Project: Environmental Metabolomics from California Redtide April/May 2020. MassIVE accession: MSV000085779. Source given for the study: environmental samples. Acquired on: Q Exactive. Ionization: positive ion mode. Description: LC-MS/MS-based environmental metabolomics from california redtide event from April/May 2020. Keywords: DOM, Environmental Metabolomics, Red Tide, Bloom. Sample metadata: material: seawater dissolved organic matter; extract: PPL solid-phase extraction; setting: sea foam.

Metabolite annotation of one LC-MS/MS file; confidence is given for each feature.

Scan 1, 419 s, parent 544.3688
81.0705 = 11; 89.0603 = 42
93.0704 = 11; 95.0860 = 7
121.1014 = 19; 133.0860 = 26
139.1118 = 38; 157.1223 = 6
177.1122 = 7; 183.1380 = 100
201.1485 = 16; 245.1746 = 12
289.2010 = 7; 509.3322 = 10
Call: Likely formula C25H50O11 ([M+NH4]+, ion C25H54NO11+).

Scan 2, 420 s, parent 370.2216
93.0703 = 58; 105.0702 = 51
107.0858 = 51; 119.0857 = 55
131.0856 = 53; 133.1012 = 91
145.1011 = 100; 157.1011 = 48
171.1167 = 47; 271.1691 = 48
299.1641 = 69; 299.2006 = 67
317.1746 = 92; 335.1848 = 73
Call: Likely formula C19H28O6 ([M+NH4]+, ion C19H32NO6+).

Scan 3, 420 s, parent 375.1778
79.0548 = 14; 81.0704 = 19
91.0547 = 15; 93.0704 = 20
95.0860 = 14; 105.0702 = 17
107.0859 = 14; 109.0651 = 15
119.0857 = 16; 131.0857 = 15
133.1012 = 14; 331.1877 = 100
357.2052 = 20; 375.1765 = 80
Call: Likely formula C19H28O6 ([M+Na]+, ion C19H28NaO6+).

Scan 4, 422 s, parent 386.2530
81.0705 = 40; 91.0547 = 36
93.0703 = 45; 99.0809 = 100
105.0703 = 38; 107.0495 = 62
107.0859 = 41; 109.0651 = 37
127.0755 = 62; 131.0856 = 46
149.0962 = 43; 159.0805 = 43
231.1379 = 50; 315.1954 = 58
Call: Likely formula C20H32O6 ([M+NH4]+, ion C20H36NO6+).

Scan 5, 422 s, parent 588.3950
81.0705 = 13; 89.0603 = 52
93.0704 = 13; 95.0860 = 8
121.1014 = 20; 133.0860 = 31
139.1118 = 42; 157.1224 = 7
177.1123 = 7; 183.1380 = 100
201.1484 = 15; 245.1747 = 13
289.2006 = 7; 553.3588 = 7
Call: Likely formula C27H54O12 ([M+NH4]+, ion C27H58NO12+).

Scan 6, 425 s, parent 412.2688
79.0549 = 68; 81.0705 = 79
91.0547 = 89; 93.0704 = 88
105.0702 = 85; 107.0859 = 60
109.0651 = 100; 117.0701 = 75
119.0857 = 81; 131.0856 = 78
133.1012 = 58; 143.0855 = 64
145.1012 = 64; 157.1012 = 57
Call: Ion formula C22H38NO6+; adduct and structure open.

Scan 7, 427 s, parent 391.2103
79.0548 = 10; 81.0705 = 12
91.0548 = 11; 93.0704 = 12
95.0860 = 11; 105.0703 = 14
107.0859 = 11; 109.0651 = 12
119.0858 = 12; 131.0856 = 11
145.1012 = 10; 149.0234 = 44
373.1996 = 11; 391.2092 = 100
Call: No annotation.

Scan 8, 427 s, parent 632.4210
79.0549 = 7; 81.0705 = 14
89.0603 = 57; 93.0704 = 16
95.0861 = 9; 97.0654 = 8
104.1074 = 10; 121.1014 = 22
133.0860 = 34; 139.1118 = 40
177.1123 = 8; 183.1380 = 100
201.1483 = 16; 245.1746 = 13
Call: Likely formula C29H58O13 ([M+NH4]+, ion C29H62NO13+).

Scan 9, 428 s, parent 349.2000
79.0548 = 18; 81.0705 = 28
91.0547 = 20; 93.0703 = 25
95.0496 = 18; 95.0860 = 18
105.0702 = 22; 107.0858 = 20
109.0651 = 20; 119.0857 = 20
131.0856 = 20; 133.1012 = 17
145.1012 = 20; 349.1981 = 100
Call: Not annotated.

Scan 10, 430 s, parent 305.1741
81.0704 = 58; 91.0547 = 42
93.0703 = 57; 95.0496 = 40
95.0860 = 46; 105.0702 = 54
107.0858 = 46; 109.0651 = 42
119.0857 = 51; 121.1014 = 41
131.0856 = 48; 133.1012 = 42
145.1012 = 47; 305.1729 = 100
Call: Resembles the [M+H]+ spectrum of 4-Androsten-11beta-ol-3,17-dione (CC12CC(O)C3C(CCC4=CC(=O)CCC43C)C1CCC2=O, m/z 303.1955); the precursor differs by +O -CH2. So [M+H]+ of C18H24O4. The scaffold is a hypothesis.

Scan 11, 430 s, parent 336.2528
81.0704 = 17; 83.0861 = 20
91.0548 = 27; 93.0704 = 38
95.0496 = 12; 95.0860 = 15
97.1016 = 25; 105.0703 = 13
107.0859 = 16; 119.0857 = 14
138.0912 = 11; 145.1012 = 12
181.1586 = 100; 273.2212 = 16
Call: Ion formula C20H34NO3+; adduct and structure open.

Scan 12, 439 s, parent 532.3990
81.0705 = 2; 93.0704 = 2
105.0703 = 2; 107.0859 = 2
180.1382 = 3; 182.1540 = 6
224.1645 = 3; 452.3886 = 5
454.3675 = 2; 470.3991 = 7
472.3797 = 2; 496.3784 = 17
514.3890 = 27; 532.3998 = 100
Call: Ion formula C32H54NO5+; adduct and structure open.

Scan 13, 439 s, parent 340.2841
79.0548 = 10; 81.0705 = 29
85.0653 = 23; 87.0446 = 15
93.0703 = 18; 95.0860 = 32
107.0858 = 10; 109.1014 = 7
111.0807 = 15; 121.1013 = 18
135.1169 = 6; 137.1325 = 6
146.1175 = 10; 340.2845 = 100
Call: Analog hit: FA 13:1 amide of alanine | [M+H]+ | delta +56.0626 | +C4H8. Ion C20H38NO3+, neutral C20H37NO3. Treat the relationship as a lead only.

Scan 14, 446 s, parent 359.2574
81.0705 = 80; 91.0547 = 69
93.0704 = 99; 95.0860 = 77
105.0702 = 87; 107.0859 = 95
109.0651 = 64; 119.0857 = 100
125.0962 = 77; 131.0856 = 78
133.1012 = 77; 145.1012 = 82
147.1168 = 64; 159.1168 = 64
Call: Ion formula C23H35O3+; adduct and structure open.

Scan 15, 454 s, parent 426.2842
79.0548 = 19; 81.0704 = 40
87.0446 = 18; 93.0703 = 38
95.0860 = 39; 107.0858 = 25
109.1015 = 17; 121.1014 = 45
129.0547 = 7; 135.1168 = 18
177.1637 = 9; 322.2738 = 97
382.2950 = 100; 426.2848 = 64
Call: Tentative composition C23H40NO6+.

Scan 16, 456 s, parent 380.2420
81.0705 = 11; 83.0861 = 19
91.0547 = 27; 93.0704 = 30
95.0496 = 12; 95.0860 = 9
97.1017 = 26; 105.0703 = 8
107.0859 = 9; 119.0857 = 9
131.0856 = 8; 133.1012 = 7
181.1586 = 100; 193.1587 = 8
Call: Ion formula C21H34NO5+; adduct and structure open.

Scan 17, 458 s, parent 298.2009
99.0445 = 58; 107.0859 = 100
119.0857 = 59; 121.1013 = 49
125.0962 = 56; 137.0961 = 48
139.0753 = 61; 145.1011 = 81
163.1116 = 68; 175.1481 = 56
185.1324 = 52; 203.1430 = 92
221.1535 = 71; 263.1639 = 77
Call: Ion formula C16H28NO4+; adduct and structure open.

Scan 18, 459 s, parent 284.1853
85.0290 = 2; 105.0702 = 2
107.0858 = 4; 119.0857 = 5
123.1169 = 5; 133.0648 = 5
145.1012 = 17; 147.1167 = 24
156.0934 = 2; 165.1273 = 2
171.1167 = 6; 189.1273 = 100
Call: Ion formula C15H26NO4+; adduct and structure open.

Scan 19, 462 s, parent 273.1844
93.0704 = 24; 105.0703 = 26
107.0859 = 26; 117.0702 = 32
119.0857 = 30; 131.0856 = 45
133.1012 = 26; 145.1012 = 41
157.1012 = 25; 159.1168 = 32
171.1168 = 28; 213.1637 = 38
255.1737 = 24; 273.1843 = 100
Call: Ion formula C18H25O2+; adduct and structure open.

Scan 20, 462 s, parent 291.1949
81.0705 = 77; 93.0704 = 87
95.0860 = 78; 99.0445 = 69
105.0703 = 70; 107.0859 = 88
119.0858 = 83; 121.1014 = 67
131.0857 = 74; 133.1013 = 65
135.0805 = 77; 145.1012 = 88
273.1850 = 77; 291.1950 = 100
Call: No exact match. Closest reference: nandrolone, CC12CCC3C4=C(CCC3C1CCC2O)CC(=O)CC4 ([M+H]+ 275.2006), shifted by +15.9949 (+O). Formula C18H26O3, [M+H]+. Likely change: an extra oxygen (hydroxylated or oxidized form). The link is tentative.
